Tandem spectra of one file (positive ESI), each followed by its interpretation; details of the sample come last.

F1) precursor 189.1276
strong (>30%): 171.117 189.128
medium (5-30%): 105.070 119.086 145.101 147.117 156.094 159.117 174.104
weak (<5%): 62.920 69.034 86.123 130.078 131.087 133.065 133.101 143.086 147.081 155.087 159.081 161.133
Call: The ion is C13H17O+. Retention 1.1 min.
Fragment ions: 69.034 C4H5O+ | 105.070 C8H9+ (C5H8O lost) | 119.086 C9H11+ (C4H6O lost) | 131.087 C10H11+ (C3H6O lost) | 133.065 C9H9O+ (C4H8 lost) | 133.101 C10H13+ (C3H4O lost) | 143.086 C11H11+ (C2H6O lost) | 145.101 C11H13+ (C2H4O lost) | 147.081 C10H11O+ (C3H6 lost) | 147.117 C11H15+ (C2H2O lost) | 155.087 C12H11+ (CH6O lost) | 156.094 C12H12+• | 159.081 C11H11O+ (C2H6 lost) | 159.117 C12H15+ (CH2O lost) | 161.133 C12H17+ (CO lost) | 171.117 C13H15+ (H2O lost) | 174.104 C12H14O+• | 189.128 C13H17O+ (precursor)

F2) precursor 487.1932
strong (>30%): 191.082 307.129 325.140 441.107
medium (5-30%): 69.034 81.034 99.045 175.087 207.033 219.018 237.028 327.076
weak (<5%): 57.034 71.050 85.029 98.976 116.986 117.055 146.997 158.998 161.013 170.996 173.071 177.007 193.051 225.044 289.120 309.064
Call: The ion is C21H31N2O11+. Retention 1.0 min.
Fragment ions: 69.034 C4H5O+ | 71.050 C4H7O+ | 81.034 C5H5O+ | 99.045 C5H7O2+ | 175.087 C10H11N2O+ | 191.082 C10H11N2O2+ | 307.129 C15H19N2O5+ | 325.140 C15H21N2O6+

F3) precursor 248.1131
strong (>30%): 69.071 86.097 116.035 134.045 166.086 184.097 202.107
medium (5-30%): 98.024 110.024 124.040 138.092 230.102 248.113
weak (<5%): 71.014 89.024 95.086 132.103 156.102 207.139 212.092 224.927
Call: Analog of 2-(3-carboxypropanoylamino)-3-methylpentanoic acid (CCC(C)C(NC(=O)CCC(=O)O)C(=O)O); mass difference +15.9949, +O. Ion C10H18NO6+, neutral C10H17NO6. The scaffold is a hypothesis. Retention 1.1 min.
Fragment ions: 69.071 C5H9+ | 71.014 C3H3O2+ | 86.097 C5H12N+ | 89.024 C3H5O3+ | 116.035 C4H6NO3+ | 132.103 C6H14NO2+ | 134.045 C4H8NO4+ | 184.097 C9H14NO3+ (CH2O2 + H2O lost) | 202.107 C9H16NO4+ (CH2O2 lost) | 230.102 C10H16NO5+ (H2O lost) | 248.113 C10H18NO6+ (precursor)

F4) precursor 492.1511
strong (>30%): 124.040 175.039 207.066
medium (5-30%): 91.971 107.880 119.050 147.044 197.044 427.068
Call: C23H26NO11+; most likely C23H25NO11 as [M+H]+. No structure assigned. Class: Cinnamic acids and derivatives. Retention 1.1 min.
Ranked candidates for C23H25NO11 [M+H]+: COc1cc(C=CC(=O)OCC2OC(OC(=O)c3cccnc3)C(O)C(O)C2O)cc(OC)c1O (in silico), p=21% | not listed, p=79%
Fragment ions: 119.050 C8H7O+ | 124.040 C6H6NO2+ | 147.044 C9H7O2+ | 175.039 C10H7O3+ | 197.044 C9H9O5+ | 207.066 C11H11O4+

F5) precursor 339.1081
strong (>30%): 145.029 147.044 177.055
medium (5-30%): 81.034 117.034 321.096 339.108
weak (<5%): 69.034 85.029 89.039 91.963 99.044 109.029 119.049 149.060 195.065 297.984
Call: The ion is C16H19O8+. Retention 1.1 min.
Fragment ions: 81.034 C5H5O+ | 117.034 C8H5O+ | 145.029 C9H5O2+ | 147.044 C9H7O2+ | 149.060 C9H9O2+ | 177.055 C10H9O3+ | 321.096 C16H17O7+ (H2O lost) | 339.108 C16H19O8+ (precursor)

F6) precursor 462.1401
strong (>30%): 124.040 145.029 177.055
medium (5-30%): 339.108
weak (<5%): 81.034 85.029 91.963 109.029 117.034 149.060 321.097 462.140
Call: The ion is C22H24NO10+. Class: Cinnamic acids and derivatives. Retention 1.1 min.
Fragment ions: 81.034 C5H5O+ | 124.040 C6H6NO2+ | 145.029 C9H5O2+ | 177.055 C10H9O3+ | 321.097 C16H17O7+ | 339.108 C16H19O8+ | 462.140 C22H24NO10+ (precursor)

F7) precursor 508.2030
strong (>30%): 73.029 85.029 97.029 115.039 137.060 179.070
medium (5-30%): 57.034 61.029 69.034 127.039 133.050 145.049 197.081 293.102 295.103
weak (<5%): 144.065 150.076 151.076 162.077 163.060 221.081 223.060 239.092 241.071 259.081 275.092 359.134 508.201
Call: C21H34NO13+; most likely C21H30O13 as [M+NH4]+. No structure assigned. Class: Organooxygen compounds. Retention 0.9 min.
Ranked candidates for C21H30O13 [M+NH4]+: COc1cc(CCC(=O)O)ccc1OC1OC(COC2OCC(O)C(O)C2O)C(O)C(O)C1O (in silico), p=10% | not listed, p=90%
Fragment ions: 57.034 C3H5O+ | 61.029 C2H5O2+ | 69.034 C4H5O+ | 73.029 C3H5O2+ | 85.029 C4H5O2+ | 97.029 C5H5O2+ | 115.039 C5H7O3+ | 127.039 C6H7O3+ | 133.050 C5H9O4+ | 137.060 C8H9O2+ | 145.049 C6H9O4+ | 179.070 C10H11O3+ | 197.081 C10H13O4+ | 239.092 C12H15O5+ | 275.092 C15H15O5+ | 295.103 C11H19O9+ | 359.134 C16H23O9+ | 508.201 C21H34NO13+ (precursor)

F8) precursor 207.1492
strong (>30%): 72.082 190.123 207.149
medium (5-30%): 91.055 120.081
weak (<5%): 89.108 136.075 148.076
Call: C12H19N2O+; most likely C12H18N2O as [M+H]+. No structure assigned. Class: Benzene and substituted derivatives. Retention 0.9 min.
Ranked candidates for C12H18N2O [M+H]+: N-(4-aminobutyl)-2-phenylacetamide, NCCCCNC(=O)Cc1ccccc1 (in silico), p=22% | not listed, p=78%
Fragment ions: 72.082 C4H10N+ | 91.055 C7H7+ | 120.081 C8H10N+ (C4H9NO lost) | 190.123 C12H16NO+ (NH3 lost) | 207.149 C12H19N2O+ (precursor)

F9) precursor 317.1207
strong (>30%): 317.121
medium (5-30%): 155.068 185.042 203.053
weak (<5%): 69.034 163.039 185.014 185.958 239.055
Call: C12H22NaO8+; most likely C12H22O8 as [M+Na]+. No structure assigned. Retention 0.9 min.
Fragment ions: 69.034 C4H5O+ | 155.068 C6H12NaO3+ | 163.039 C9H7O3+ | 185.042 C6H10NaO5+ | 203.053 C6H12NaO6+ | 317.121 C12H22NaO8+ (precursor)

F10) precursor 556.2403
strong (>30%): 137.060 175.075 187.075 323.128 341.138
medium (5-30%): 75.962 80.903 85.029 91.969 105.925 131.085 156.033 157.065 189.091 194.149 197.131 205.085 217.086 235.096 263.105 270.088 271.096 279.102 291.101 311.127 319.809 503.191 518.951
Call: Level 3: C26H34O12 | [M+NH4]+ | COc1cc(C(O)C2COC(c3ccc(OC4OC(CO)C(O)C(O)C4O)c(OC)c3)C2CO)ccc1O or isomer Ambiguous: olivil 4-O-glucopyranoside (COc1cc(CC2(O)COC(c3ccc(OC4OC(CO)C(O)C(O)C4O)c(OC)c3)C2CO)ccc1O) fits too. (Lignan glycosides). Retention 1.1 min.
Fragment ions: 137.060 C8H9O2+ | 157.065 C11H9O+ | 175.075 C11H11O2+ | 187.075 C12H11O2+ | 189.091 C12H13O2+ | 205.085 C12H13O3+ | 217.086 C13H13O3+ | 271.096 C16H15O4+ | 279.102 C18H15O3+ | 291.101 C19H15O3+

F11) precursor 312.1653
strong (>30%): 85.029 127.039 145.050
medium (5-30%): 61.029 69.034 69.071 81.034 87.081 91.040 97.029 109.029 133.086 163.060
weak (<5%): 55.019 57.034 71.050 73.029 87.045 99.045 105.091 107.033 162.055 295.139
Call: C12H26NO8+; most likely C12H22O8 as [M+NH4]+. No structure assigned. Retention 0.9 min.
Fragment ions: 61.029 C2H5O2+ | 69.034 C4H5O+ | 69.071 C5H9+ | 73.029 C3H5O2+ | 81.034 C5H5O+ | 85.029 C4H5O2+ | 87.081 C5H11O+ | 91.040 C3H7O3+ | 97.029 C5H5O2+ | 99.045 C5H7O2+ | 109.029 C6H5O2+ | 127.039 C6H7O3+ | 133.086 C6H13O3+ | 145.050 C6H9O4+ | 163.060 C6H11O5+

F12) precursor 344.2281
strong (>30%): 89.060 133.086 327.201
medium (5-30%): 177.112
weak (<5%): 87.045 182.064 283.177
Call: [M+NH4]+ of C14H30O8: heptaethylene glycol, OCCOCCOCCOCCOCCOCCOCCO. Class: Organooxygen compounds. Retention 1.0 min.
Ranked candidates for C14H30O8 [M+NH4]+: heptaethylene glycol, OCCOCCOCCOCCOCCOCCOCCO, p=96% | not listed, p=4%
Fragment ions: 89.060 C4H9O2+ (piece *CCOCCO) | 133.086 C6H13O3+ (piece *CCOCCOCCO) | 177.112 C8H17O4+ (piece *CCOCCOCCOCCO) | 327.201 C14H31O8+ (NH3 lost)

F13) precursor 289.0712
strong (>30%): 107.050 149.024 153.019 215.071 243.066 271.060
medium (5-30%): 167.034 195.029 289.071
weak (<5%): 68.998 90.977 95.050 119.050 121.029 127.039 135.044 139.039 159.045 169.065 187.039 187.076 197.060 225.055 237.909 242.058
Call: Putatively Dihydrokaempferol (C15H12O6, [M+H]+): c12c(O)cc(O)cc1OC(c1ccc(O)cc1)C(O)C2=O. (Flavonoids). Retention 1.1 min.
Fragment ions: 107.050 C7H7O+ | 121.029 C7H5O2+ | 135.044 C8H7O2+ | 149.024 C8H5O3+ | 153.019 C7H5O4+ | 167.034 C8H7O4+ | 195.029 C9H7O5+ (piece *C1Oc2cc(O)cc(O)c2C(=O)C1O) | 197.060 C13H9O2+ (C2H4O4 lost) | 215.071 C13H11O3+ (C2H2O3 lost) | 243.066 C14H11O4+ (CH2O2 lost) | 271.060 C15H11O5+ (H2O lost) | 289.071 C15H13O6+ (precursor)

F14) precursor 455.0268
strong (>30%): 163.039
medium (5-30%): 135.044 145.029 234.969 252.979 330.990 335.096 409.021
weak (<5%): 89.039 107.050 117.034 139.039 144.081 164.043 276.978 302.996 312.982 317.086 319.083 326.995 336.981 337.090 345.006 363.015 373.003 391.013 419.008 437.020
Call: Not annotated. Retention 0.9 min.

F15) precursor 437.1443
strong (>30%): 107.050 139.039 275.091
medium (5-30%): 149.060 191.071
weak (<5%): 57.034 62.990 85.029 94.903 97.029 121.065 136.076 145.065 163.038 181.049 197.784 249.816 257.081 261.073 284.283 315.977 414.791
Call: [M+H]+ of C21H24O10; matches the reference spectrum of OCC1OC(Oc2cc(O)c3c(c2)OC(c2ccc(O)cc2)C(O)C3)C(O)C(O)C1O. A positional isomer or stereoisomer could give the same spectrum. Class: Phenylpropanoids and polyketides > Flavonoids. Retention 1.0 min.
Fragment ions: 107.050 C7H7O+ | 121.065 C8H9O+ | 139.039 C7H7O3+ | 145.065 C10H9O+ | 149.060 C9H9O2+ | 191.071 C11H11O3+ | 275.091 C15H15O5+

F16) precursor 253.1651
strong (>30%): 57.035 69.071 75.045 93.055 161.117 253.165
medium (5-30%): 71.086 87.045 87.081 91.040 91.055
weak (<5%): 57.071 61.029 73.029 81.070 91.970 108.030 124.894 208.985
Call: C11H25O6+; most likely C11H24O6 as [M+H]+. No structure assigned. Class: Glycerolipids. Retention 1.1 min.
Ranked candidates for C11H24O6 [M+H]+: CC(C)(COCC(O)CO)COCC(O)CO, p=18% | 3-[5-(2,3-dihydroxypropoxy)pentoxy]propane-1,2-diol, OCC(O)COCCCCCOCC(O)CO, p=13% | 3-[2-(2,3-dihydroxypropoxymethyl)butoxy]propane-1,2-diol, CCC(COCC(O)CO)COCC(O)CO, p=7% | not listed, p=62%
Fragment ions: 57.035 C3H5O+ | 69.071 C5H9+ | 71.086 C5H11+ | 75.045 C3H7O2+ | 87.045 C4H7O2+ | 87.081 C5H11O+ | 91.040 C3H7O3+ | 91.055 C7H7+ | 93.055 C3H9O3+ | 161.117 C8H17O3+ (C3H8O3 lost) | 253.165 C11H25O6+ (precursor)

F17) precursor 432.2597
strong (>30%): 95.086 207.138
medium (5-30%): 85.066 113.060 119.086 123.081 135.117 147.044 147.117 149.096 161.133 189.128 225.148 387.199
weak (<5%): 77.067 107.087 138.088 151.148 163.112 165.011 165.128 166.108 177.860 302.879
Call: C21H38NO8+; most likely C21H34O8 as [M+NH4]+. No structure assigned. Retention 1.1 min.
Fragment ions: 85.066 C5H9O+ | 95.086 C7H11+ | 113.060 C6H9O2+ | 119.086 C9H11+ | 123.081 C8H11O+ | 135.117 C10H15+ | 147.044 C9H7O2+ | 147.117 C11H15+ | 149.096 C10H13O+ | 161.133 C12H17+ | 165.128 C11H17O+ | 189.128 C13H17O+ | 207.138 C13H19O2+ | 225.148 C13H21O3+

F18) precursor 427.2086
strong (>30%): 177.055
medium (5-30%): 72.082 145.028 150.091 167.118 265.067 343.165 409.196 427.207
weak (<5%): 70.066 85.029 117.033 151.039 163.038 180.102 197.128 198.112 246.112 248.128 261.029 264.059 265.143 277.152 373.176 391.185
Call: C20H31N2O8+; most likely C20H30N2O8 as [M+H]+. No structure assigned. Retention 0.9 min.
Ranked candidates for C20H30N2O8 [M+H]+: COc1cc(C=CC(=O)NCCCCNCC(=O)C(O)C(O)C(O)CO)ccc1O (in silico), p=22% | not listed, p=78%
Fragment ions: 72.082 C4H10N+ | 145.028 C9H5O2+ | 150.091 C9H12NO+ | 167.118 C9H15N2O+ | 177.055 C10H9O3+ | 248.128 C14H18NO3+ | 265.067 C8H13N2O8+ | 343.165 C19H23N2O4+ (CH8O4 lost) | 409.196 C20H29N2O7+ (H2O lost) | 427.207 C20H31N2O8+ (precursor)

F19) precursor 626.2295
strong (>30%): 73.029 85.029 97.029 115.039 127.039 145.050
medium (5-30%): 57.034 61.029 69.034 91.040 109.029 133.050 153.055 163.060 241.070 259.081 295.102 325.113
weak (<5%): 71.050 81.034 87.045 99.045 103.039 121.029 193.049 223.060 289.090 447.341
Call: The ion is C25H40NO17+. Retention 1.0 min.
Fragment ions: 57.034 C3H5O+ | 61.029 C2H5O2+ | 69.034 C4H5O+ | 73.029 C3H5O2+ | 81.034 C5H5O+ | 85.029 C4H5O2+ | 91.040 C3H7O3+ | 97.029 C5H5O2+ | 109.029 C6H5O2+ | 115.039 C5H7O3+ | 121.029 C7H5O2+ | 127.039 C6H7O3+ | 133.050 C5H9O4+ | 145.050 C6H9O4+ | 153.055 C8H9O3+ | 163.060 C6H11O5+ | 241.070 C11H13O6+ | 259.081 C11H15O7+ | 295.102 C11H19O9+ | 325.113 C12H21O10+

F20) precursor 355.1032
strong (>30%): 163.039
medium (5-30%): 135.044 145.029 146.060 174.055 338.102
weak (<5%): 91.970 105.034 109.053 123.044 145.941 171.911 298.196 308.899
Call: [M+H]+ of C16H18O9: Chlorogenic Acid, O=C(C=Cc1ccc(O)c(O)c1)OC1CC(O)(C(=O)O)CC(O)C1O, or an isomer much like it. Retention 1.1 min.
Ranked candidates for C16H18O9 [M+H]+: Chlorogenic Acid, O=C(C=Cc1ccc(O)c(O)c1)OC1CC(O)(C(=O)O)CC(O)C1O, p=48% | Cryptochlorogenic acid, O=C(C=Cc1ccc(O)c(O)c1)OC1C(O)CC(O)(C(=O)O)CC1O, p=12% | 1-Caffeoylquinic acid, O=C(C=Cc1ccc(O)c(O)c1)OC1(C(=O)O)CC(O)C(O)C(O)C1, p=8% | O=C(C=Cc1ccc(O)c(O)c1)OC(=O)C1(O)CC(O)C(O)C(O)C1, p=5% | O=COC1(O)CC(O)C(O)C(OC(=O)C=Cc2ccc(O)c(O)c2)C1, p=5% | not listed, p=22%
Fragment ions: 105.034 C7H5O+ | 135.044 C8H7O2+ | 145.029 C9H5O2+ | 163.039 C9H7O3+ | 338.102 C16H18O8+•

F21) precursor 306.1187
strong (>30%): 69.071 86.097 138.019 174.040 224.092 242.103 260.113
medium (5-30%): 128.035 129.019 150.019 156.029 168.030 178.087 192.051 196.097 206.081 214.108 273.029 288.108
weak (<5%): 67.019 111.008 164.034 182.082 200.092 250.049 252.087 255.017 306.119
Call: C12H20NO8+; most likely C12H19NO8 as [M+H]+. No structure assigned. Class: Carboxylic acids and derivatives. Retention 1.0 min.
Ranked candidates for C12H19NO8 [M+H]+: CCC(C)C(NC(=O)CC(O)(CC(=O)O)C(=O)O)C(=O)O (in silico), p=9% | CCC(C)C(NC(=O)C(O)(CC(=O)O)CC(=O)O)C(=O)O (in silico), p=6% | not listed, p=85%
Fragment ions: 69.071 C5H9+ | 86.097 C5H12N+ | 128.035 C5H6NO3+ | 129.019 C5H5O4+ | 138.019 C6H4NO3+ | 150.019 C7H4NO3+ | 156.029 C6H6NO4+ | 168.030 C7H6NO4+ | 174.040 C6H8NO5+ | 178.087 C10H12NO2+ | 192.051 C6H10NO6+ | 196.097 C10H14NO3+ | 206.081 C11H12NO3+ | 214.108 C10H16NO4+ (C2H4O4 lost) | 224.092 C11H14NO4+ (CH6O4 lost) | 242.103 C11H16NO5+ (CH2O2 + H2O lost) | 260.113 C11H18NO6+ (CH2O2 lost) | 288.108 C12H18NO7+ (H2O lost) | 306.119 C12H20NO8+ (precursor)

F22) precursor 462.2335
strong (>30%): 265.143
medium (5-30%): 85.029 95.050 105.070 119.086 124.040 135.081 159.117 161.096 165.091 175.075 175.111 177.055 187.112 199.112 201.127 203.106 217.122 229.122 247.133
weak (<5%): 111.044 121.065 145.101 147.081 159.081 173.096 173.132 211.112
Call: C21H36NO10+; most likely C21H32O10 as [M+NH4]+. No structure assigned. Class: Prenol lipids. Retention 0.8 min.
Ranked candidates for C21H32O10 [M+NH4]+: dihydrophaseic acid 4-O-glucoside, CC(C=CC1(O)C2(C)COC1(C)CC(OC1OC(CO)C(O)C(O)C1O)C2)=CC(=O)O, p=27% | CC1C2(OC3OC(CO)C(O)C(O)C3O)CC34CC(=O)OC3(CC(O)C4C)C1(C)CO2, p=5% | not listed, p=68%
Fragment ions: 85.029 C4H5O2+ | 95.050 C6H7O+ | 105.070 C8H9+ | 111.044 C6H7O2+ | 119.086 C9H11+ | 121.065 C8H9O+ | 135.081 C9H11O+ | 145.101 C11H13+ | 147.081 C10H11O+ | 159.081 C11H11O+ | 159.117 C12H15+ | 161.096 C11H13O+ | 165.091 C10H13O2+ | 173.096 C12H13O+ | 173.132 C13H17+ | 175.075 C11H11O2+ | 175.111 C12H15O+ | 177.055 C10H9O3+ | 187.112 C13H15O+ | 199.112 C14H15O+ | 201.127 C14H17O+ | 203.106 C13H15O2+ | 211.112 C15H15O+ | 217.122 C14H17O2+ | 229.122 C15H17O2+ | 247.133 C15H19O3+ | 265.143 C15H21O4+

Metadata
Sample origin: Solanum tuberosum
Mass spectrometer: Orbitrap
Study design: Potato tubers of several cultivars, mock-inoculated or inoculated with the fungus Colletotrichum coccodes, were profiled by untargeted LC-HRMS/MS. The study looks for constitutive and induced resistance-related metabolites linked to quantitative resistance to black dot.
Material: tuber skin (periderm)
Extract: methanol with 1% acetic acid
Tags: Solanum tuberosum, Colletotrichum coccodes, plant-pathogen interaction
